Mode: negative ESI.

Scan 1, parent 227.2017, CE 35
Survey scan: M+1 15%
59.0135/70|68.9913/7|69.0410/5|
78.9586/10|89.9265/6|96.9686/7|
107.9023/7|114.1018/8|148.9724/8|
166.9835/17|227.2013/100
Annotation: C14H27O2-; most likely C14H28O2 as [M-H]-. No structure assigned. Observed at 6.7 min.
Ranked candidates for C14H28O2 [M-H]-: Myristic acid, CCCCCCCCCCCCCC(=O)O (0.46) | not listed (0.54)
Fragment ions: 59.0135 = C2H3O2- | 227.2013 = C14H27O2- (precursor)

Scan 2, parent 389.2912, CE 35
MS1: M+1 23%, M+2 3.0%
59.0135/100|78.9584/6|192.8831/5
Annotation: Ion formula C21H41O6-; adduct and structure open. Observed at 6.7 min.
Fragment ions: 59.0135 = C2H3O2-

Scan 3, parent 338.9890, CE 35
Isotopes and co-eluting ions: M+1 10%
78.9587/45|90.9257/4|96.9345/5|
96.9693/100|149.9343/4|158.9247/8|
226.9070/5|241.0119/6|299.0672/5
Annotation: C6H13O12P2-; most likely C6H14O12P2 as [M-H]-. No structure assigned. Class: Organooxygen compounds. Observed at 6.7 min.
Ranked candidates for C6H14O12P2 [M-H]-: Fosfructose, O=P(O)(O)OCC1OC(O)(COP(=O)(O)O)C(O)C1O (0.30) | 1,6-di-O-phosphono-fructose, O=C(COP(=O)(O)O)C(O)C(O)C(O)COP(=O)(O)O (0.14) | Fructose 2,6-bisphosphate, O=P(O)(O)OCC1OC(CO)(OP(=O)(O)O)C(O)C1O (0.13) | not listed (0.43)
Fragment ions: 78.9587 = O3P- | 96.9693 = H2O4P- | 241.0119 = C6H10O8P- loss of H3PO4

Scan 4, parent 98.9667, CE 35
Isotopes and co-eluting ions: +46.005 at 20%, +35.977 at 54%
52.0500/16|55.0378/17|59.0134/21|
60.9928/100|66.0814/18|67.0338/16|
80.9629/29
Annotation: Unassigned. Observed at 6.7 min.

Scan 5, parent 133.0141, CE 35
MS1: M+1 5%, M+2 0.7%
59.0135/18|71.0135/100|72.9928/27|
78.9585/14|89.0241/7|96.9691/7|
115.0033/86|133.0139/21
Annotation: Putatively Malic acid (C4H6O5, [M-H]-): O=C(O)CC(O)C(=O)O. Compound class: Organic acids and derivatives > Hydroxy acids and derivatives. Observed at 6.8 min.
Fragment ions: 59.0135 = C2H3O2- acetate or sugar cross-ring ion | 71.0135 = C3H3O2- loss of CH2O3 | 72.9928 = C2HO3- loss of C2H4O2 | 89.0241 = C3H5O3- loss of CO2 | 115.0033 = C4H3O4- loss of H2O | 133.0139 = C4H5O5- (precursor)

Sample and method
Organism: Vibrio cholerae
Acquired on: Thermo Fusion Orbitrap
Run details: strain: N16961 background; material: bacterial cells; method: hilic neg
Dataset: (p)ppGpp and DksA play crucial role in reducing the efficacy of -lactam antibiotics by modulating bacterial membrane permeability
